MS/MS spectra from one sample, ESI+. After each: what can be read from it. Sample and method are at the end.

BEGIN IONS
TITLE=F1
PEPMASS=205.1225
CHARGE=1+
105.069 3 C8H9+ (loss of C5H8O2)
107.049 3 C7H7O+ (loss of C6H10O)
117.069 4 C9H9+ (loss of C4H8O2)
119.085 3 C9H11+ (loss of C4H6O2)
121.064 4 C8H9O+ (loss of C5H8O)
131.085 7 C10H11+ (loss of C3H6O2)
135.080 4 C9H11O+ (loss of C4H6O)
145.064 6 C10H9O+ (loss of C3H8O)
145.101 36 C11H13+ (loss of C2H4O2)
149.096 4 C10H13O+ (loss of C3H4O)
159.080 5 C11H11O+ (loss of C2H6O)
159.116 26 C12H15+ (loss of CH2O2)
161.096 3 C11H13O+ (loss of C2H4O)
163.075 32 C10H11O2+ (loss of C3H6)
163.111 4 C11H15O+ (loss of C2H2O)
177.054 4
177.090 11 C11H13O2+ (loss of C2H4)
177.127 6 C12H17O+ (loss of CO)
187.075 6
187.111 8 C13H15O+ (loss of H2O)
187.148 4
205.122 100 C13H17O2+ precursor
END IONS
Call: Ion formula C13H17O2+; adduct and structure open. RT = 921 s

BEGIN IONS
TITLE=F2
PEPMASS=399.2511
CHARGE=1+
57.070 10 C4H9+
83.085 18 C6H11+
89.059 10
98.097 3
98.984 9 H4O4P+
101.096 25 C6H13O+
117.054 14
121.101 3
124.999 5 C2H6O4P+
133.085 6
135.081 3
143.010 24 C2H8O5P+
199.072 100 C6H16O5P+
210.979 4
243.099 5 C8H20O6P+ (loss of C10H20O)
299.163 17
335.201 3
353.210 4
381.204 5
381.242 7
381.317 5
399.248 11 C18H40O7P+ precursor
END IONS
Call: Level 3: C18H39O7P | [M+H]+ | Tri(butoxyethyl)phosphate or isomer | CCCCOCCOP(=O)(OCCOCCCC)OCCOCCCC. Belongs to Organic acids and derivatives > Organic phosphoric acids and derivatives. RT = 933 s

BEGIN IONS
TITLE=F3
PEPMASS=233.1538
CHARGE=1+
131.085 4 C10H11+ (loss of C5H10O2)
145.101 9 C11H13+ (loss of C4H8O2)
159.080 5 C11H11O+ (loss of C4H10O)
159.116 13 C12H15+ (loss of C3H6O2)
163.075 4 C10H11O2+ (loss of C5H10)
173.059 4
173.096 23 C12H13O+ (loss of C3H8O)
173.132 15 C13H17+ (loss of C2H4O2)
177.091 10 C11H13O2+ (loss of C4H8)
187.075 7
187.112 10 C13H15O+ (loss of C2H6O)
187.148 15 C14H19+ (loss of CH2O2)
189.091 7 C12H13O2+ (loss of C3H8)
191.069 4
191.106 7 C12H15O2+ (loss of C3H6)
205.085 6
205.122 13 C13H17O2+ (loss of C2H4)
215.069 10
215.106 16
215.143 17 C15H19O+ (loss of H2O)
215.179 5
233.152 100 C15H21O2+ precursor
END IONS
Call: Ion formula C15H21O2+; adduct and structure open. RT = 945 s

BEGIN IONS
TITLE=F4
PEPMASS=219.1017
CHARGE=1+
131.085 3 C10H11+ (loss of C3H4O3)
145.064 3 C10H9O+ (loss of C3H6O2)
145.101 11 C11H13+ (loss of C2H2O3)
155.085 3 C12H11+ (loss of CH2O2 + H2O)
159.080 4 C11H11O+ (loss of C2H4O2)
159.116 9
163.075 12 C10H11O2+ (loss of C3H4O)
173.096 17 C12H13O+ (loss of CH2O2)
173.132 7
175.075 4 C11H11O2+ (loss of C2H4O)
177.055 2 C10H9O3+ (loss of C3H6)
177.091 4 C11H13O2+ (loss of C2H2O)
177.127 2
183.117 2
191.070 6 C11H11O3+ (loss of C2H4)
191.106 18 C12H15O2+ (loss of CO)
191.142 4
201.054 4
201.091 6 C13H13O2+ (loss of H2O)
201.127 9
201.163 3
219.100 100 C13H15O3+ precursor
END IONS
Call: Ion formula C13H15O3+; adduct and structure open. RT = 952 s

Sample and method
Source given for the study: environmental samples
MS platform: LTQ Orbitrap Elite
Study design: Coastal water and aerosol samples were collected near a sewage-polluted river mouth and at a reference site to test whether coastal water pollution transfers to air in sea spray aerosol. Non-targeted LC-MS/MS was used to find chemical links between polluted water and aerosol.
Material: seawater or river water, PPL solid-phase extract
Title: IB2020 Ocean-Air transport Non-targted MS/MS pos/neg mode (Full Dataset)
